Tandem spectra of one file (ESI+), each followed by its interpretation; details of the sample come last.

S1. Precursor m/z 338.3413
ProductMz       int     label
 338.3414       999 precursor
  83.0857       571  C6H11+
  97.1012       475  C7H13+
 321.3150       378 C22H41O+ (NH3 lost)
 303.3040       369 C22H39+ (H2O + NH3 lost)
  81.0700       340   C6H9+
  95.0856       322  C7H11+
 111.1168       239  C8H15+
 135.1168       234 C10H15+
  71.0858       205  C5H11+
 121.1011       189  C9H13+
 109.1012       181  C8H13+
 149.1324       172 C11H17+ (C11H27NO lost)
 107.0856       164  C8H11+
 114.0914       158 C6H12NO+
 100.0757       157 C5H10NO+
  93.0699       156   C7H9+
  97.0648       151  C6H9O+
  85.1013       128  C6H13+
 123.1167       126  C9H15+
 111.0805       126 C7H11O+
 125.0960       120 C8H13O+
Call: Likely formula C22H43NO ([M+H]+, ion C22H44NO+). Elutes at 864 s.

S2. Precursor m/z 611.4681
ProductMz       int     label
 611.4683       999 precursor
  81.0700       650   C6H9+
  95.0856       633  C7H11+
  93.0699       531   C7H9+
 105.0698       446   C8H9+
 119.0855       443  C9H11+
  79.0544       408   C6H7+
 133.1011       394 C10H13+
 159.1170       379 C12H15+
 107.0855       376  C8H11+
 131.0856       375 C10H11+
 335.2578       370 C21H35O3+
 121.1011       359  C9H13+
 145.1013       354 C11H13+
 147.1167       317 C11H15+
 259.2055       315 C18H27O+
  91.0542       301   C7H7+
 109.1010       285  C8H13+
 161.1324       263 C12H17+
 173.1322       234 C13H17+
 171.1165       221 C13H15+
 135.1169       213 C10H15+
Call: Composition C39H63O5+; not identified further. Elutes at 863 s.

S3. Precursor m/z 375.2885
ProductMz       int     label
 375.2899       999 precursor
 135.0804       650 C9H11O+
 177.1275       335 C12H17O+ (C12H22O2 lost)
 109.0646        58  C7H9O+
 149.0957        55 C10H13O+
  81.0700        55   C6H9+
 329.2479        48 C22H33O2+ (C2H6O lost)
 191.1426        46 C13H19O+ (C11H20O2 lost)
 107.0856        42  C8H11+
  79.0544        37   C6H7+
 161.0959        37 C11H13O+
 123.0803        36 C8H11O+
 105.0698        31   C8H9+
 145.1011        31 C11H13+
  95.0854        31  C7H11+
  93.0698        29   C7H9+
  91.0543        28   C7H7+
 179.1433        28 C12H19O+ (C12H20O2 lost)
 121.1011        27  C9H13+
 163.1116        26
 119.0853        25
  97.0648        25
Call: Composition C24H39O3+; not identified further. Elutes at 871 s.

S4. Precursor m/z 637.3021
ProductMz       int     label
 619.2919       999 C37H39N4O5+ (H2O lost)
 559.2709       947 C35H35N4O3+ (C2H6O3 lost)
 637.3014       245 precursor
 473.2344       197
 587.2662       144 C36H35N4O4+ (CH6O2 lost)
 485.2348       103 C32H29N4O+ (C5H12O5 lost)
 459.2122        72
 407.2238        60 C27H27N4+
 429.2076        60
 531.2290        52 C34H31N2O4+ (C3H10N2O2 lost)
 503.2439        49
 472.2273        46 C33H30NO2+ (C4H11N3O4 lost)
 458.2514        45
 421.2399        45
 457.2433        44 C24H33N4O5+ (C13H8O lost)
 444.2353        41
 443.2240        38
 430.2144        36
 487.2491        33
Call: Likely formula C37H40N4O6 ([M+H]+, ion C37H41N4O6+). Elutes at 897 s.

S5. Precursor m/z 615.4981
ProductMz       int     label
 615.4999       999 precursor
  95.0855       579  C7H11+
  81.0700       558   C6H9+
  93.0699       378   C7H9+
 109.1012       349  C8H13+
 107.0855       309  C8H11+
 121.1011       285  C9H13+
 119.0855       262  C9H11+
  79.0544       249   C6H7+
 133.1011       244 C10H13+
 105.0699       226   C8H9+
 135.1168       216 C10H15+
 147.1167       203 C11H15+
 337.2736       200 C21H37O3+
 159.1169       170 C12H15+
 145.1012       168 C11H13+
 131.0855       164 C10H11+
  91.0543       161   C7H7+
  83.0857       149  C6H11+
 597.4888       147 C39H65O4+ (H2O lost)
 335.2577       141 C21H35O3+
 123.1168       131  C9H15+
Call: Composition C39H67O5+; not identified further. Likely class: Glycerolipids. Elutes at 868 s.

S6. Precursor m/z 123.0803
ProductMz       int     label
 123.0805       999 precursor
  95.0855        12 C7H11+ (CO lost)
  81.0702        11 C6H9+ (C2H2O lost)
  99.0383         7
Call: Composition C8H11O+; not identified further. Elutes at 880 s.
Structure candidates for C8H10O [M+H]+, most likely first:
- 2-methylbicyclo[3.1.0]hex-2-ene-6-carbaldehyde, CC1=CCC2C(C=O)C12 (0.12)
- 4,4-dimethyl-5-methylidenecyclopent-2-en-1-one, C=C1C(=O)C=CC1(C)C (0.03)
- 2,5-dimethyl-4-methylidenecyclopent-2-en-1-one, C=C1C=C(C)C(=O)C1C (0.03)
- other (0.82)

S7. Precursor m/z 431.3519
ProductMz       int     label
 167.0703       999 C9H11O3+
 151.0754       351 C9H11O2+
 431.3513       342 precursor
 165.0910       161 C10H13O2+
 207.1021       131 C12H15O3+
  71.0859       121  C5H11+
 189.0912       118 C12H13O2+
 137.0598       116 C8H9O2+
 193.0862       104 C11H13O3+
  95.0855        99  C7H11+
 165.0547        98 C9H9O3+
  85.1014        94  C6H13+
 221.1175        78 C13H17O3+
 177.0911        76 C11H13O2+
 179.0700        67 C10H11O3+
 175.0751        46 C11H11O2+
 203.1067        46 C13H15O2+
  81.0701        45   C6H9+
 181.0866        38
 139.0756        32
  83.0858        30
Call: Composition C28H47O3+; not identified further. Elutes at 890 s.

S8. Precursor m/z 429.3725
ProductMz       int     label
 165.0910       999 C10H13O2+
 429.3726       390 precursor
 163.1118       219 C11H15O+
 149.0961       125 C10H13O+
 177.0910       118 C11H13O2+
 205.1223       118 C13H17O2+
 191.1067       113 C12H15O2+
  71.0858        87  C5H11+
 175.1118        65 C12H15O+
 137.0961        62 C9H13O+
  95.0855        60  C7H11+
  85.1013        56  C6H13+
 219.1380        54 C14H19O2+
  81.0700        46   C6H9+
 109.1011        46  C8H13+
 201.1273        36
 401.3405        33
 135.0803        31
Call: Composition C29H49O2+; not identified further. Likely class: Prenol lipids. Elutes at 860 s.

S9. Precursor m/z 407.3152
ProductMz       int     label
 375.2895       999 C24H39O3+ (CH4O lost)
 135.0804       293 C9H11O+
 177.1274       180 C12H17O+
 107.0858        86  C8H11+
  93.0698        81   C7H9+
  81.0701        76   C6H9+
 121.1012        67  C9H13+
 109.0648        63  C7H9O+
  95.0855        61  C7H11+
 191.1430        56 C13H19O+
 123.0805        50 C8H11O+
 165.0912        50 C10H13O2+
 329.2468        49 C22H33O2+ (C3H10O2 lost)
  79.0544        47   C6H7+
 145.1012        43 C11H13+
Call: Composition C25H43O4+; not identified further. Elutes at 872 s.

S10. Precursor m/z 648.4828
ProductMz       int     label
 648.4849       999 precursor
 476.3751       381 C29H50NO4+ (C9H16O3 lost)
  81.0700       348   C6H9+
 107.0856       335  C8H11+
  95.0853       285  C7H11+
  93.0698       262   C7H9+
 630.4735       259 C38H64NO6+ (H2O lost)
 448.3421       253 C27H46NO4+
 458.3614       252 C29H48NO3+ (C9H18O4 lost)
 275.2002       250 C18H27O2+
 105.0701       235   C8H9+
 430.3314       222 C27H44NO3+
 109.1010       218  C8H13+
  79.0544       196   C6H7+
  91.0542       126   C7H7+
 119.0852       121  C9H11+
 125.0958       118 C8H13O+
 277.2151       100 C18H29O2+
 121.1010        97  C9H13+
  97.1012        90  C7H13+
 447.3494        86
 133.1014        86 C10H13+
Call: Tentative composition C38H66NO7+. Elutes at 866 s.

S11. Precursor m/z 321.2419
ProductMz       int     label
 151.1118       999 C10H15O+ (C10H18O2 lost)
  95.0855       393  C7H11+
 275.2000       361
  81.0700       346   C6H9+
  95.0491       286  C6H7O+
  83.0856       260  C6H11+
  93.0699       241   C7H9+
  97.1012       236  C7H13+
 109.1011       223  C8H13+
 321.2422       198 precursor
  79.0544       196   C6H7+
 107.0854       189  C8H11+
 177.1275       177 C12H17O+ (C8H16O2 lost)
  71.0858       173  C5H11+
  81.0336       165  C5H5O+
  91.0543       145   C7H7+
 121.1012       133  C9H13+
 105.0699       127   C8H9+
  99.0804       125 C6H11O+
 119.0857       124  C9H11+
 135.1167       118 C10H15+ (C10H18O3 lost)
 133.1012       111 C10H13+ (C10H20O3 lost)
Call: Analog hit: FA 18:3;O | [M+H]+ | delta +26.0157 | +C2H2. 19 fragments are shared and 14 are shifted. Formula C20H32O3, [M+H]+. Likely change: C2H2 more (two carbons and a double bond). Treat the relationship as a lead only. Elutes at 861 s.

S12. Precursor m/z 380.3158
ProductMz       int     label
 380.3161       999 precursor
 277.2157       175 C18H29O2+ (C5H13NO lost)
  93.0699       104   C7H9+
  81.0699       101   C6H9+
 165.1274        92 C11H17O+
  97.1012        91  C7H13+
  79.0544        88   C6H7+
 109.1011        87  C8H13+
 107.0853        79  C8H11+
 125.0959        76 C8H13O+
  72.0809        74 C4H10N+
 362.3048        35 C23H40NO2+ (H2O lost)
 105.0698        34   C8H9+
 322.2730        32 C20H36NO2+ (C3H6O lost)
 147.1171        32 C11H15+
 135.0807        32 C9H11O+
  83.0854        29  C6H11+
  95.0489        28  C6H7O+
 153.0904        26 C9H13O2+
  85.1010        25  C6H13+
 217.1435        25
 334.2754        24 C21H36NO2+ (C2H6O lost)
Call: Composition C23H42NO3+; not identified further. Elutes at 865 s.

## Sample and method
Species: Solanum lycopersicum
Mass spectrometer: Q Exactive
Preparation in this study: Extraction with methanol-water (1:1), amitriptyline internal standard, Scherzo column, Q Exactive, positive electrospray ionization.
Extract: methanol-water (1:1)
Time: 1 days post planting
Material: Seedling
Method: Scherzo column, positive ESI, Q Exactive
Project: Tomato Endophyte Positive Mode
